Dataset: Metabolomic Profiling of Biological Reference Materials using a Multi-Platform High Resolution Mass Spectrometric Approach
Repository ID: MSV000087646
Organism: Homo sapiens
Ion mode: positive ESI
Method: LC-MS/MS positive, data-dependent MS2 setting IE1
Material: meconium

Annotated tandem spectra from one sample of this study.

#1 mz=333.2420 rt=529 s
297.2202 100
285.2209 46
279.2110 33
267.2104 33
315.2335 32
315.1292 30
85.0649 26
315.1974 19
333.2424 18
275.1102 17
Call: Composition C21H33O3+; not identified further.
Peak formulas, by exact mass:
  85.0649 = C5H9O+
  267.2104 = C20H27+ loss of CH6O3
  279.2110 = C21H27+ loss of 3 H2O
  285.2209 = C20H29O+ loss of CH4O2
  297.2202 = C21H29O+ loss of 2 H2O
  333.2424 = precursor

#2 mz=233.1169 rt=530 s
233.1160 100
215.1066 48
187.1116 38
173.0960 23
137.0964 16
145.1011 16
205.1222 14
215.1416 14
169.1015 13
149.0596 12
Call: Level 3: related to the [M+H-2H2O]+ ion of artemisinin, CC1CCC2C(C)C(=O)OC3OC4(C)CCC1C32OO4, with -CH2 (-14.0157 Da). Ion formula C14H17O3+. The formula is firmer than the structure.
Peak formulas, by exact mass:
  145.1011 = C11H13+ loss of C3H4O3
  169.1015 = C13H13+ loss of CH2O2 + H2O
  173.0960 = C12H13O+ loss of C2H4O2
  187.1116 = C13H15O+ loss of CH2O2
  205.1222 = C13H17O2+ loss of CO
  215.1066 = C14H15O2+ loss of H2O
  233.1160 = precursor

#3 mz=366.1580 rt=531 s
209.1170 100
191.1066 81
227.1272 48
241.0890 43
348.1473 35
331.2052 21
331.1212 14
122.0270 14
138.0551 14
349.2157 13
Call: Composition C15H28NO7S+; not identified further. Likely class: Carboxylic acids and derivatives.
Peak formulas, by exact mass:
  122.0270 = C3H8NO2S+
  138.0551 = C7H8NO2+
  191.1066 = C12H15O2+
  209.1170 = C12H17O3+
  227.1272 = C12H19O4+
  241.0890 = C12H17O3S+
  331.1212 = C15H23O6S+ loss of H2O + NH3
  348.1473 = C15H26NO6S+ loss of H2O

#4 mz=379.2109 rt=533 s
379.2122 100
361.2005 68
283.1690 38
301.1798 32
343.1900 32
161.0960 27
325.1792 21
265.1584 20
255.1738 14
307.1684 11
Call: Composition C21H31O6+; not identified further.
Peak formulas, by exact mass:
  161.0960 = C11H13O+
  255.1738 = C18H23O+
  265.1584 = C19H21O+
  283.1690 = C19H23O2+ loss of C2H8O4
  301.1798 = C19H25O3+ loss of C2H6O3
  307.1684 = C21H23O2+ loss of H8O4
  325.1792 = C21H25O3+ loss of 3 H2O
  343.1900 = C21H27O4+ loss of 2 H2O
  361.2005 = C21H29O5+ loss of H2O
  379.2122 = precursor

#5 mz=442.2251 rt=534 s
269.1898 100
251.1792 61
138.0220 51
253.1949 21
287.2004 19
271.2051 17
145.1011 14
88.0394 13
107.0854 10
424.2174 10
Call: Ion formula probably C22H36NO6S+. Likely class: Prenol lipids.
Peak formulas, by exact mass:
  88.0394 = C3H6NO2+
  107.0854 = C8H11+
  138.0220 = C3H8NO3S+
  145.1011 = C11H13+
  251.1792 = C19H23+
  253.1949 = C19H25+
  269.1898 = C19H25O+
  271.2051 = C19H27O+
  287.2004 = C19H27O2+

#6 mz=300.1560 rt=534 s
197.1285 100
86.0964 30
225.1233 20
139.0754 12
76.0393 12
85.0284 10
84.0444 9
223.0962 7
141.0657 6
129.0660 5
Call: Composition C13H22N3O5+; not identified further.
Peak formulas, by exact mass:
  76.0393 = C2H6NO2+
  84.0444 = C4H6NO+
  85.0284 = C4H5O2+
  86.0964 = C5H12N+
  129.0660 = C5H9N2O2+
  139.0754 = C8H11O2+
  141.0657 = C6H9N2O2+
  197.1285 = C10H17N2O2+
  223.0962 = C12H15O4+ loss of CH7N3O
  225.1233 = C11H17N2O3+ loss of C2H5NO2

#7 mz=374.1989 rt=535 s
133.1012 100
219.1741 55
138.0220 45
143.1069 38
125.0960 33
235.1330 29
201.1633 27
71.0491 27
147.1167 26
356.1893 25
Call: Formula C18H31NO5S ([M+H]+), rings plus double bonds: 4. No structure assigned.
Peak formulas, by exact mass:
  71.0491 = C4H7O+
  125.0960 = C8H13O+
  133.1012 = C10H13+
  138.0220 = C3H8NO3S+
  143.1069 = C8H15O2+
  147.1167 = C11H15+
  201.1633 = C15H21+
  219.1741 = C15H23O+
  235.1330 = C14H19O3+
  356.1893 = C18H30NO4S+ loss of H2O

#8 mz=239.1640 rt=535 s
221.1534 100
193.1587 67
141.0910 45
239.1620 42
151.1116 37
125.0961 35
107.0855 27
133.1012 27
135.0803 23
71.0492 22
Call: Ion C14H23O3+, likely [M+H]+ of C14H22O3; structure open.
Peak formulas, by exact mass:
  71.0492 = C4H7O+
  107.0855 = C8H11+
  125.0961 = C8H13O+
  133.1012 = C10H13+
  135.0803 = C9H11O+
  141.0910 = C8H13O2+ loss of C6H10O
  151.1116 = C10H15O+ loss of C4H8O2
  193.1587 = C13H21O+ loss of CH2O2
  221.1534 = C14H21O2+ loss of H2O
  239.1620 = precursor

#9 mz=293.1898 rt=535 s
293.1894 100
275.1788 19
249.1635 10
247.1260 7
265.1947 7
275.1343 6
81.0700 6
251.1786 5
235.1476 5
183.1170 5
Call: Composition C21H25O+; not identified further.
Peak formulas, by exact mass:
  81.0700 = C6H9+
  183.1170 = C14H15+
  235.1476 = C18H19+ loss of C3H6O
  249.1635 = C19H21+ loss of C2H4O
  251.1786 = C19H23+ loss of C2H2O
  265.1947 = C20H25+ loss of CO
  275.1788 = C21H23+ loss of H2O
  293.1894 = precursor
Chance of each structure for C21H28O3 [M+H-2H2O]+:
  CC(=O)C1(O)CCC2C3C=CC4=CC(O)C=CC4(C)C3CCC21C (11%)
  other (89%)

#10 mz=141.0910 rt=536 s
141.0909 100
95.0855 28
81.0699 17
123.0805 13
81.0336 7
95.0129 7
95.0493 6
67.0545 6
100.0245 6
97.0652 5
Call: Composition C8H13O2+; not identified further.
Peak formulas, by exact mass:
  67.0545 = C5H7+ loss of C3H6O2
  81.0336 = C5H5O+ loss of C3H8O
  81.0699 = C6H9+ loss of C2H4O2
  95.0493 = C6H7O+ loss of C2H6O
  95.0855 = C7H11+ loss of CH2O2
  97.0652 = C6H9O+ loss of C2H4O
  123.0805 = C8H11O+ loss of H2O
  141.0909 = precursor

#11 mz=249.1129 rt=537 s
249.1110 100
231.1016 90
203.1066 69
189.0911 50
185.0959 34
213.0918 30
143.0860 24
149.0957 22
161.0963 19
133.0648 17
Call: Level 4: C14H17O4+.
Peak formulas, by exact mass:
  133.0648 = C9H9O+
  143.0860 = C11H11+
  149.0957 = C10H13O+
  161.0963 = C11H13O+ loss of C3H4O3
  185.0959 = C13H13O+ loss of CH2O2 + H2O
  189.0911 = C12H13O2+ loss of C2H4O2
  203.1066 = C13H15O2+ loss of CH2O2
  213.0918 = C14H13O2+ loss of 2 H2O
  231.1016 = C14H15O3+ loss of H2O
  249.1110 = precursor

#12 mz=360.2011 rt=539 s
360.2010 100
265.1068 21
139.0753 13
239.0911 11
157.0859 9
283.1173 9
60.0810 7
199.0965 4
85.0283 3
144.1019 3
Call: Ion C17H30NO7+, likely [M+H]+ of C17H29NO7; structure open. Likely class: Fatty Acyls.
Peak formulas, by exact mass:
  60.0810 = C3H10N+
  85.0283 = C4H5O2+
  139.0753 = C8H11O2+
  144.1019 = C7H14NO2+
  157.0859 = C8H13O3+
  199.0965 = C10H15O4+
  265.1068 = C14H17O5+ loss of C3H13NO2
  283.1173 = C14H19O6+ loss of C3H11NO
  360.2010 = precursor

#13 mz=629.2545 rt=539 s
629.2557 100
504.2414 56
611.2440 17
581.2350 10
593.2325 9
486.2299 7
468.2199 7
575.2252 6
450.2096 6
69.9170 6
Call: Level 4: C28H31F3N10O4 | [M+H]+.
Peak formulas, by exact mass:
  575.2252 = C28H26F3N10O+ loss of 3 H2O
  581.2350 = C27H28F3N10O2+ loss of CH4O2
  593.2325 = C28H28F3N10O2+ loss of 2 H2O
  611.2440 = C28H30F3N10O3+ loss of H2O
  629.2557 = precursor

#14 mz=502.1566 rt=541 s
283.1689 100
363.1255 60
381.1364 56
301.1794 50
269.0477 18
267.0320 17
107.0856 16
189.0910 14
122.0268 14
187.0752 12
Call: Ion C22H32NO8S2+, likely [M+H]+ of C22H31NO8S2; structure open.
Peak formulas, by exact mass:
  107.0856 = C8H11+
  122.0268 = C3H8NO2S+
  187.0752 = C12H11O2+
  189.0910 = C12H13O2+
  267.0320 = C12H11O5S+
  269.0477 = C12H13O5S+
  283.1689 = C19H23O2+
  301.1794 = C19H25O3+
  363.1255 = C19H23O5S+
  381.1364 = C19H25O6S+

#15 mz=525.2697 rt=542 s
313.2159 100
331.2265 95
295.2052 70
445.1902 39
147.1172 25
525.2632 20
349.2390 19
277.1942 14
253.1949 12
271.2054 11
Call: Composition C27H41O10+; not identified further. Likely class: Steroids and steroid derivatives.
Peak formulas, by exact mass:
  147.1172 = C11H15+
  253.1949 = C19H25+
  271.2054 = C19H27O+
  277.1942 = C21H25+
  295.2052 = C21H27O+
  313.2159 = C21H29O2+
  331.2265 = C21H31O3+
  525.2632 = precursor

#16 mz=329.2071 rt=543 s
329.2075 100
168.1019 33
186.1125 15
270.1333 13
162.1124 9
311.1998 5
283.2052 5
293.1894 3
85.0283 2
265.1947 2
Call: Ion formula probably C16H29N2O5+.
Peak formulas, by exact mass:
  85.0283 = C4H5O2+
  162.1124 = C7H16NO3+
  168.1019 = C9H14NO2+
  186.1125 = C9H16NO3+
  270.1333 = C13H20NO5+ loss of C3H9N
  329.2075 = precursor

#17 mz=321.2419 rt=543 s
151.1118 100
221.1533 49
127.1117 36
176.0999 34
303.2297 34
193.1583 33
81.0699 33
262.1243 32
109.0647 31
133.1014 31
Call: Composition C20H33O3+; not identified further.
Peak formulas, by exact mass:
  81.0699 = C6H9+
  109.0647 = C7H9O+
  127.1117 = C8H15O+
  133.1014 = C10H13+
  151.1118 = C10H15O+
  193.1583 = C13H21O+
  221.1533 = C14H21O2+

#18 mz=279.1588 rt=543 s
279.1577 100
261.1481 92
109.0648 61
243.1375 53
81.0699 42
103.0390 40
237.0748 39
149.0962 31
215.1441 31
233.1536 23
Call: Composition C16H23O4+; not identified further.
Peak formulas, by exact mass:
  81.0699 = C6H9+
  103.0390 = C4H7O3+
  109.0648 = C7H9O+
  149.0962 = C10H13O+
  233.1536 = C15H21O2+ loss of CH2O2
  243.1375 = C16H19O2+ loss of 2 H2O
  261.1481 = C16H21O3+ loss of H2O
  279.1577 = precursor

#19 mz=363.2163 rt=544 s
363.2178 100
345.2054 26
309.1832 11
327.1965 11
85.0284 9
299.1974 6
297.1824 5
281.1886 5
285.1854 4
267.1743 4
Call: Ion C21H31O5+, likely [M+H]+ of C21H30O5; structure open.
Peak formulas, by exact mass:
  85.0284 = C4H5O2+
  267.1743 = C19H23O+ loss of C2H8O4
  285.1854 = C19H25O2+ loss of C2H6O3
  327.1965 = C21H27O3+ loss of 2 H2O
  345.2054 = C21H29O4+ loss of H2O
  363.2178 = precursor
Chance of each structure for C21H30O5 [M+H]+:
  CC12CCC(=O)C=C1CCC1C2C(=O)CC2(C)C1CCC2(O)C(O)CO (13%)
  18-hydroxycorticosterone, CC12CCC(=O)C=C1CCC1C2C(O)CC2(CO)C(C(=O)CO)CCC12 (6%)
  CC12CCC(=O)C=C1C(O)CC1C2CCC2(C)C1CCC2(O)C(=O)CO (6%)
  O=C1C=C2CCC3C(CCC4(CO)C(C(=O)CO)CCC34)C2(CO)CC1 (4%)
  6-Hydroxycorticosterone, CC12CCC(=O)C=C1C(O)CC1C2C(O)CC2(C)C(C(=O)CO)CCC12 (3%)
  other (68%)

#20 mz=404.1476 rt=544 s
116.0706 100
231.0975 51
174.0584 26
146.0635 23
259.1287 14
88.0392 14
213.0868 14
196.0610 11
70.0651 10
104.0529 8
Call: Ion C16H26N3O7S+, likely [M+H]+ of C16H25N3O7S; structure open. Likely class: Carboxylic acids and derivatives.
Peak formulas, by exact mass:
  70.0651 = C4H8N+
  88.0392 = C3H6NO2+
  104.0529 = C4H10NS+
  116.0706 = C5H10NO2+
  146.0635 = C6H12NOS+
  174.0584 = C7H12NO2S+
  196.0610 = C9H10NO4+
  213.0868 = C9H13N2O4+
  231.0975 = C9H15N2O5+
  259.1287 = C11H19N2O5+
Chance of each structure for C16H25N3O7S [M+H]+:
  CSCCC(NC(C)=O)C(=O)NC(CC(=O)O)C(=O)N1CCCC1C(=O)O (in silico) (22%)
  other (78%)

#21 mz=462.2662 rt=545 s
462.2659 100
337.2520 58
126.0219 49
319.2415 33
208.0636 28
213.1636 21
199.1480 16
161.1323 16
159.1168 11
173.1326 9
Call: Level 3: related to the [M+H-2H2O]+ ion of Taurodeoxycholic acid, CC(CCC(=O)NCCS(=O)(=O)O)C1CCC2C3CCC4CC(O)CCC4(C)C3CC(O)C12C, with -H2 (-2.0157 Da). That gives C26H40NO4S+. The link is tentative.
Peak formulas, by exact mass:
  126.0219 = C2H8NO3S+
  159.1168 = C12H15+
  161.1323 = C12H17+
  173.1326 = C13H17+
  199.1480 = C15H19+
  208.0636 = C7H14NO4S+
  213.1636 = C16H21+
  319.2415 = C24H31+
  337.2520 = C24H33O+
  462.2659 = precursor

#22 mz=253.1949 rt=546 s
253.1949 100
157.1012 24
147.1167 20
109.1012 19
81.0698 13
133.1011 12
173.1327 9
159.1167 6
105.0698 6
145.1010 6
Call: Composition C19H25+; not identified further.
Peak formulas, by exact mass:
  81.0698 = C6H9+
  105.0698 = C8H9+
  109.1012 = C8H13+
  133.1011 = C10H13+
  145.1010 = C11H13+
  147.1167 = C11H15+
  157.1012 = C12H13+ loss of C7H12
  159.1167 = C12H15+ loss of C7H10
  173.1327 = C13H17+ loss of C6H8
  253.1949 = precursor

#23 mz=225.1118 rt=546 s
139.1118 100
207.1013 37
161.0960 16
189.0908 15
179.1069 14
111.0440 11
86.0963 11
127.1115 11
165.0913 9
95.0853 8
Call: Ion C12H17O4+; neutral C12H16O4, RDBE 5; structure open.
Peak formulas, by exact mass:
  95.0853 = C7H11+
  111.0440 = C6H7O2+
  127.1115 = C8H15O+ loss of C4H2O3
  139.1118 = C9H15O+ loss of C3H2O3
  161.0960 = C11H13O+ loss of CH2O2 + H2O
  165.0913 = C10H13O2+ loss of C2H4O2
  179.1069 = C11H15O2+ loss of CH2O2
  189.0908 = C12H13O2+ loss of 2 H2O
  207.1013 = C12H15O3+ loss of H2O

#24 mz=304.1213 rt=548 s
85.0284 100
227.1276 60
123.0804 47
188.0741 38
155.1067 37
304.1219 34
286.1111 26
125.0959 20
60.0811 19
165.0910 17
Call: Composition C13H22NO5S+; not identified further.
Peak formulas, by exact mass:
  60.0811 = C3H10N+
  85.0284 = C4H5O2+
  123.0804 = C8H11O+
  125.0959 = C8H13O+
  155.1067 = C9H15O2+
  165.0910 = C10H13O2+
  188.0741 = C8H14NO2S+
  227.1276 = C12H19O4+ loss of CH3NOS
  286.1111 = C13H20NO4S+ loss of H2O
  304.1219 = precursor

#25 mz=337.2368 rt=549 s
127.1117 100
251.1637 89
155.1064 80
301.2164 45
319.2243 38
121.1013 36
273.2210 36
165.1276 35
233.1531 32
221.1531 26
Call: Composition C20H33O4+; not identified further.
Peak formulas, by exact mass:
  121.1013 = C9H13+
  127.1117 = C8H15O+
  155.1064 = C9H15O2+
  165.1276 = C11H17O+
  221.1531 = C14H21O2+
  233.1531 = C15H21O2+
  251.1637 = C15H23O3+ loss of C5H10O
  273.2210 = C19H29O+ loss of CH2O2 + H2O
  301.2164 = C20H29O2+ loss of 2 H2O

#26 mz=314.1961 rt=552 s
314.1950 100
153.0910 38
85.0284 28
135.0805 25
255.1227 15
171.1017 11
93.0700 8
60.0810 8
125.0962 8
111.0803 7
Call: Lipid: CAR 9:2;O (C16H27NO5, [M+H]+). The places of the oxygens and of any double bond are not determined.
Peak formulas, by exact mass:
  60.0810 = C3H10N+
  85.0284 = C4H5O2+
  93.0700 = C7H9+
  111.0803 = C7H11O+
  125.0962 = C8H13O+
  135.0805 = C9H11O+
  153.0910 = C9H13O2+
  171.1017 = C9H15O3+
  255.1227 = C13H19O5+ loss of C3H9N
  314.1950 = precursor

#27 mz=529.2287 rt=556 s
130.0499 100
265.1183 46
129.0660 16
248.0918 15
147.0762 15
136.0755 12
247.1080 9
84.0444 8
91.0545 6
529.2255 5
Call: Composition C26H33N4O8+; not identified further. Likely class: Carboxylic acids and derivatives.
Peak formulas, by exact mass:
  84.0444 = C4H6NO+
  91.0545 = C7H7+
  129.0660 = C5H9N2O2+
  130.0499 = C5H8NO3+
  136.0755 = C8H10NO+
  147.0762 = C5H11N2O3+
  247.1080 = C13H15N2O3+
  248.0918 = C13H14NO4+
  265.1183 = C13H17N2O4+
  529.2255 = precursor
Chance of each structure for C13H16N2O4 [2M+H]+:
  Phenylacetylglutamine, NC(=O)CCC(NC(=O)Cc1ccccc1)C(=O)O (30%)
  other (70%)

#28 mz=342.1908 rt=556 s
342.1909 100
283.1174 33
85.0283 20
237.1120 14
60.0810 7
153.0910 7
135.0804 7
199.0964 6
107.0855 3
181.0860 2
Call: Fragments are those of a acylcarnitine. Mass fits CAR 10:3;O2, C17H27NO6, as [M+H]+.
Peak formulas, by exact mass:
  60.0810 = C3H10N+
  85.0283 = C4H5O2+
  107.0855 = C8H11+
  135.0804 = C9H11O+
  153.0910 = C9H13O2+
  181.0860 = C10H13O3+
  199.0964 = C10H15O4+
  237.1120 = C13H17O4+
  283.1174 = C14H19O6+ loss of C3H9N
  342.1909 = precursor

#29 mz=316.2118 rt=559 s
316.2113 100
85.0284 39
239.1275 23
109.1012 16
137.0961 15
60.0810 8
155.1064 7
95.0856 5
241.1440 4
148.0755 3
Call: [M+H]+ of CAR 9:1;O, C16H29NO5 (rule-based lipid annotation). Only the carbons, unsaturation and extra oxygens of the chain are known.
Peak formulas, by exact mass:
  60.0810 = C3H10N+
  85.0284 = C4H5O2+
  95.0856 = C7H11+
  109.1012 = C8H13+
  137.0961 = C9H13O+
  148.0755 = C9H10NO+
  155.1064 = C9H15O2+
  239.1275 = C13H19O4+ loss of C3H11NO
  241.1440 = C13H21O4+ loss of C3H9NO
  316.2113 = precursor

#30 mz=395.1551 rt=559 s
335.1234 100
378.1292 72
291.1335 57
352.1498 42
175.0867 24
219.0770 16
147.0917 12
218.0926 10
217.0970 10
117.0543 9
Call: Ion C17H23N4O7+, likely [M+H]+ of C17H22N4O7; structure open.
Peak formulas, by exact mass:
  117.0543 = C5H9O3+
  147.0917 = C9H11N2+
  175.0867 = C10H11N2O+
  217.0970 = C12H13N2O2+
  218.0926 = C11H12N3O2+
  219.0770 = C11H11N2O3+
  291.1335 = C15H19N2O4+
  335.1234 = C16H19N2O6+ loss of CH4N2O
  352.1498 = C16H22N3O6+ loss of HNCO
  378.1292 = C17H20N3O7+ loss of NH3
Chance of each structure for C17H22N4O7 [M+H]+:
  Cc1cc2nc(C(=O)NC(N)=O)c(=O)n(CC(O)C(O)C(O)CO)c2cc1C (in silico) (11%)
  other (89%)

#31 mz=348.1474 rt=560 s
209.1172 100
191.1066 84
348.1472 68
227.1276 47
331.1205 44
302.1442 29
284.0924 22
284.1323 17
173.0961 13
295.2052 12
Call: Ion C15H26NO6S+, likely [M+H]+ of C15H25NO6S; structure open.
Peak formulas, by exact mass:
  173.0961 = C12H13O+
  191.1066 = C12H15O2+
  209.1172 = C12H17O3+
  227.1276 = C12H19O4+
  284.1323 = C14H22NO3S+ loss of CH2O2 + H2O
  331.1205 = C15H23O6S+ loss of NH3
  348.1472 = precursor

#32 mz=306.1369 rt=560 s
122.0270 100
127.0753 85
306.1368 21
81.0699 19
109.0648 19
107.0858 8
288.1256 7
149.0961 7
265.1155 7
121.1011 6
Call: Ion C13H24NO5S+, likely [M+H]+ of C13H23NO5S; structure open.
Peak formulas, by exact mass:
  81.0699 = C6H9+
  107.0858 = C8H11+
  109.0648 = C7H9O+
  121.1011 = C9H13+
  122.0270 = C3H8NO2S+
  127.0753 = C7H11O2+
  149.0961 = C10H13O+
  288.1256 = C13H22NO4S+ loss of H2O
  306.1368 = precursor

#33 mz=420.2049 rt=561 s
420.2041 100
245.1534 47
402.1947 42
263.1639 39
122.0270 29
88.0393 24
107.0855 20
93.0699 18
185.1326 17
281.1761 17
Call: Ion C19H34NO7S+, likely [M+H]+ of C19H33NO7S; structure open.
Peak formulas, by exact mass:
  88.0393 = C3H6NO2+
  93.0699 = C7H9+
  107.0855 = C8H11+
  122.0270 = C3H8NO2S+
  185.1326 = C14H17+
  245.1534 = C16H21O2+
  263.1639 = C16H23O3+
  402.1947 = C19H32NO6S+ loss of H2O
  420.2041 = precursor

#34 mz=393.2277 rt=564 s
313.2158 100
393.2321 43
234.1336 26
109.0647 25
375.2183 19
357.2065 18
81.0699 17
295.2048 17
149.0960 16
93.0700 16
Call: Composition C22H33O6+; not identified further.
Peak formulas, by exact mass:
  81.0699 = C6H9+
  93.0700 = C7H9+
  109.0647 = C7H9O+
  149.0960 = C10H13O+
  295.2048 = C21H27O+ loss of CH6O5
  313.2158 = C21H29O2+ loss of CH4O4
  357.2065 = C22H29O4+ loss of 2 H2O

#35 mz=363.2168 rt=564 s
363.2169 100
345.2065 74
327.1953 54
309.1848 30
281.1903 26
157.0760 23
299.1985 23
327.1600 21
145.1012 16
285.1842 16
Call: Composition C21H31O5+; not identified further.
Peak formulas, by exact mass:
  145.1012 = C11H13+
  281.1903 = C20H25O+ loss of CH6O4
  285.1842 = C19H25O2+ loss of C2H6O3
  309.1848 = C21H25O2+ loss of 3 H2O
  327.1953 = C21H27O3+ loss of 2 H2O
  345.2065 = C21H29O4+ loss of H2O
  363.2169 = precursor

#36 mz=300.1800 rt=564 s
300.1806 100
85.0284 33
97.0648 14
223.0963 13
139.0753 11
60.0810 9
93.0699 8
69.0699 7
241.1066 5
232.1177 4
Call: Lipid: CAR 8:2;O (C15H25NO5, [M+H]+). The places of the oxygens and of any double bond are not determined.
Peak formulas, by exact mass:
  60.0810 = C3H10N+
  69.0699 = C5H9+
  85.0284 = C4H5O2+
  93.0699 = C7H9+
  97.0648 = C6H9O+
  139.0753 = C8H11O2+
  223.0963 = C12H15O4+ loss of C3H11NO
  232.1177 = C10H18NO5+ loss of C5H8
  241.1066 = C12H17O5+ loss of C3H9N
  300.1806 = precursor

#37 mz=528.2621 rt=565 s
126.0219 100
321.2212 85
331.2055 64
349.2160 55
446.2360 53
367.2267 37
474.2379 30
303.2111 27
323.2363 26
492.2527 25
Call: Ion C26H42NO8S+, likely [M+H]+ of C26H41NO8S; structure open. Likely class: Steroids and steroid derivatives.
Peak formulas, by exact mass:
  126.0219 = C2H8NO3S+
  303.2111 = C23H27+
  321.2212 = C23H29O+
  323.2363 = C23H31O+
  331.2055 = C24H27O+
  349.2160 = C24H29O2+
  367.2267 = C24H31O3+
  446.2360 = C25H36NO4S+ loss of CH6O4
Chance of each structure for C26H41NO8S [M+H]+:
  CC(CCC(=O)NCCS(=O)(=O)O)C1CCC2C3C(=O)CC4CC(O)CCC4(C(=O)O)C3CCC12C (in silico) (13%)
  CC(CCC(=O)NCCS(=O)(=O)O)C1CCC2C3C(=O)CC4CC(O)CCC4(C)C3CCC12C(=O)O (in silico) (5%)
  CC(CCC(=O)NCCS(=O)(=O)O)C1CCC2C3CCC4CC(O)CCC4(C(=O)O)C3CC(=O)C12C (in silico) (3%)
  other (79%)

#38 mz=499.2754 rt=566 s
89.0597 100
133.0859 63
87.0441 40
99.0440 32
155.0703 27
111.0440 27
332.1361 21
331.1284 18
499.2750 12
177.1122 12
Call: Ion C22H43O12+, likely [M+H]+ of C22H42O12; structure open.
Peak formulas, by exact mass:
  87.0441 = C4H7O2+
  89.0597 = C4H9O2+
  99.0440 = C5H7O2+
  111.0440 = C6H7O2+
  133.0859 = C6H13O3+
  155.0703 = C8H11O3+
  177.1122 = C8H17O4+
  499.2750 = precursor
Chance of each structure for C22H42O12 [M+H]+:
  OCCOCCOCCOCCOC1COC2C(OCCOCCOCCOCCO)COC12 (43%)
  O=C(CCCCC(=O)OCCOCCOCCOCCO)OCCOCCOCCOCCO (11%)
  other (46%)
